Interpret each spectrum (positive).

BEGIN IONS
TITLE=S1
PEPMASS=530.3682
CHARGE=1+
171.1012 56 C9H15O3+
257.1744 73 C14H25O4+
427.2694 137 C23H39O7+
513.3415 999 C28H49O8+
530.3685 302 C28H52NO8+ precursor
END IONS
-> C28H52NO8+; most likely C28H48O8 as [M+NH4]+. No structure assigned. (p = 0.84). Elutes at 112 s.
Ranked candidates for C28H48O8 [M+NH4]+: CC1(C)COC(=O)CCCCCCCC(=O)OCC(C)(C)COC(=O)CCCCCCCC(=O)OC1 (in silico): 0.14 | other: 0.86

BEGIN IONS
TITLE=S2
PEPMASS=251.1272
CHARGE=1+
79.0534 32
105.0699 143 C8H9+
107.0852 32
133.0646 999 C9H9O+
149.0240 238 C8H5O3+
149.0602 44 C9H9O2+
163.0733 68
177.0545 58 C10H9O3+
181.0850 119 C10H13O3+
191.1464 37
233.1154 44
233.1924 91
251.1284 414 C14H19O4+ precursor
END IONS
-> Tentative composition C14H19O4+. Likely class: Benzene and substituted derivatives. (p = 0.81). Elutes at 57 s.

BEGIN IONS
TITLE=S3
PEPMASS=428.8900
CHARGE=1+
75.0012 28
80.9764 25
98.9853 250
119.0867 120
133.1016 99
171.1041 15
208.9527 362 C3H8Cl2O4P+
257.1825 16
318.9229 468
369.1807 39
428.8924 999 C9H16Cl6O4P+ precursor
END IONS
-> C9H15Cl6O4P, seen as [M+H]+. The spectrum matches Tris(1,3-dichloro-2-propyl) phosphate, O=P(OC(CCl)CCl)(OC(CCl)CCl)OC(CCl)CCl (MSI level 2). Elutes at 47 s.

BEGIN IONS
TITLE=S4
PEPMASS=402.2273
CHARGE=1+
133.0652 999 C9H9O+
171.1166 31
235.1343 36
251.1281 687 C14H19O4+
385.2012 232 C23H29O5+
402.2282 83 C23H32NO5+ precursor
END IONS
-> Tentative composition C23H32NO5+. (p = 0.67). Elutes at 55 s.

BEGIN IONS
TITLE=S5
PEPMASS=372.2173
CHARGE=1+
119.0864 55 C9H11+
131.0877 45
133.0641 420 C9H9O+
144.0931 80
151.0754 32
157.1040 34
159.1163 999 C12H15+
205.1212 118 C13H17O2+
219.1739 113 C15H23O+
220.1787 34
309.1855 154 C21H25O2+
355.1090 92
355.1926 224 C22H27O4+
372.2175 259 C22H30NO4+ precursor
END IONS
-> C22H30NO4+; most likely C22H26O4 as [M+NH4]+. No structure assigned. (p = 0.93). Elutes at 93 s.

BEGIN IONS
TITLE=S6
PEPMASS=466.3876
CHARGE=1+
235.1505 126
236.1512 191
279.2329 218 C18H31O2+
315.2687 72
331.1470 85
332.1474 127
385.3497 91
389.3434 124 C26H45O2+
395.3300 126 C28H43O+
403.3596 877 C27H47O2+
413.3429 731 C28H45O2+
431.3519 788 C28H47O3+
449.3627 999 C28H49O4+
466.3918 679 C28H52NO4+ precursor
END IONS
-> Composition C28H52NO4+; not identified further. (p = 1.00). Elutes at 114 s.

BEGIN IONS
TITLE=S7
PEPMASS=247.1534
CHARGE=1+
55.0578 77
69.0720 50
97.1032 94
104.9935 53
125.0599 81 C7H9O2+
125.0961 155 C8H13O+
135.0033 404
143.0723 70
169.0856 52 C9H13O3+
171.1007 272 C9H15O3+
186.9965 54
188.0706 57
229.1429 999 C12H21O4+
247.1526 246 C12H23O5+ precursor
END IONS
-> C12H23O5+; most likely C12H22O5 as [M+H]+. No structure assigned. (p = 0.96). Elutes at 21 s.
Ranked candidates for C12H22O5 [M+H]+: 9-(3-hydroxypropoxy)-9-oxononanoic acid, O=C(O)CCCCCCCC(=O)OCCCO: 0.40 | 9-(2-hydroxypropoxy)-9-oxononanoic acid, CC(O)COC(=O)CCCCCCCC(=O)O: 0.10 | 9-(2-methoxyethoxy)-9-oxononanoic acid, COCCOC(=O)CCCCCCCC(=O)O: 0.03 | other: 0.47

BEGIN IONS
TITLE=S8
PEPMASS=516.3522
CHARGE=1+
413.2512 100 C22H37O7+
499.3264 999 C27H47O8+
516.3522 370 C27H50NO8+ precursor
END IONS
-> Level 4: C27H46O8 | [M+NH4]+. Elutes at 99 s.

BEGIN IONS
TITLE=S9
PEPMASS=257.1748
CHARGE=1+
55.0567 56
69.0712 61
83.0857 37 C6H11+
97.1015 54 C7H13+
125.0960 114 C8H13O+
136.9411 34
153.0924 20
159.0803 27 C11H11O+
171.1007 195 C9H15O3+
173.1311 20
196.9540 37
221.1524 46 C14H21O2+
239.1644 61 C14H23O3+
257.1746 999 C14H25O4+ precursor
END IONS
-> Composition C14H25O4+; not identified further. (p = 0.90). Elutes at 26 s.
Ranked candidates for C14H24O4 [M+H]+: 3,3-dimethyl-1,5-dioxacyclotetradecane-6,14-dione, CC1(C)COC(=O)CCCCCCCC(=O)OC1: 0.26 | 1,7-dioxacyclohexadecane-8,16-dione, O=C1CCCCCCCC(=O)OCCCCCO1: 0.13 | other: 0.61

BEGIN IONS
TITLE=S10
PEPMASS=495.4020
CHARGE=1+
299.2342 29
317.2467 36
319.2653 33
333.2773 45 C22H37O2+
343.2952 29
393.3704 48 C26H49O2+
417.3723 31 C28H49O2+
423.3586 90
431.3896 85 C29H51O2+
436.1677 28
441.3736 287 C30H49O2+
459.3839 261 C30H51O3+
477.3953 483 C30H53O4+
495.4016 999 C30H55O5+ precursor
END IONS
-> Composition C30H55O5+; not identified further. (p = 0.96). Elutes at 107 s.

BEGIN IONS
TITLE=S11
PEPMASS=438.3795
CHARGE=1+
89.0615 143
133.0864 240
177.1121 72
195.1227 37
239.1492 999 C10H23O6+
421.3532 468 C23H49O6+
438.3799 772 C23H52NO6+ precursor
END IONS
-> C23H52NO6+; most likely C23H48O6 as [M+NH4]+. No structure assigned. (p = 0.98). Elutes at 124 s.
Ranked candidates for C23H48O6 [M+NH4]+: 2-[2-[2-[2-(2-tridecoxyethoxy)ethoxy]ethoxy]ethoxy]ethanol, CCCCCCCCCCCCCOCCOCCOCCOCCOCCO: 0.20 | CCCCCCCCCCCC(C)OCCOCCOCCOCCOCCO (in silico): 0.08 | CC(C)CC(C)CCCC(C)CCOCCOCCOCCOCCOCCO: 0.03 | other: 0.69

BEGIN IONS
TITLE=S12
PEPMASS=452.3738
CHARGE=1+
215.1799 33
381.3132 43 C27H41O+
399.3252 999 C27H43O2+
417.3360 124 C27H45O3+
435.3472 64 C27H47O4+
452.3733 264 C27H50NO4+ precursor
END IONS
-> C27H50NO4+; most likely C27H46O4 as [M+NH4]+. No structure assigned. Likely class: Steroids and steroid derivatives. (p = 0.92). Elutes at 66 s.
Ranked candidates for C27H46O4 [M+NH4]+: 3beta,7beta-Dihydroxy-5beta-cholestan-26-oic acid, CC(CCCC(C)C1CCC2C3C(O)CC4CC(O)CCC4(C)C3CCC12C)C(=O)O: 0.21 | other: 0.79

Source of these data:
Source: Homo sapiens
Sample metadata: material: postmortem serum; method: positive mode; clinical group: Sudden Infant Death Syndrome
Data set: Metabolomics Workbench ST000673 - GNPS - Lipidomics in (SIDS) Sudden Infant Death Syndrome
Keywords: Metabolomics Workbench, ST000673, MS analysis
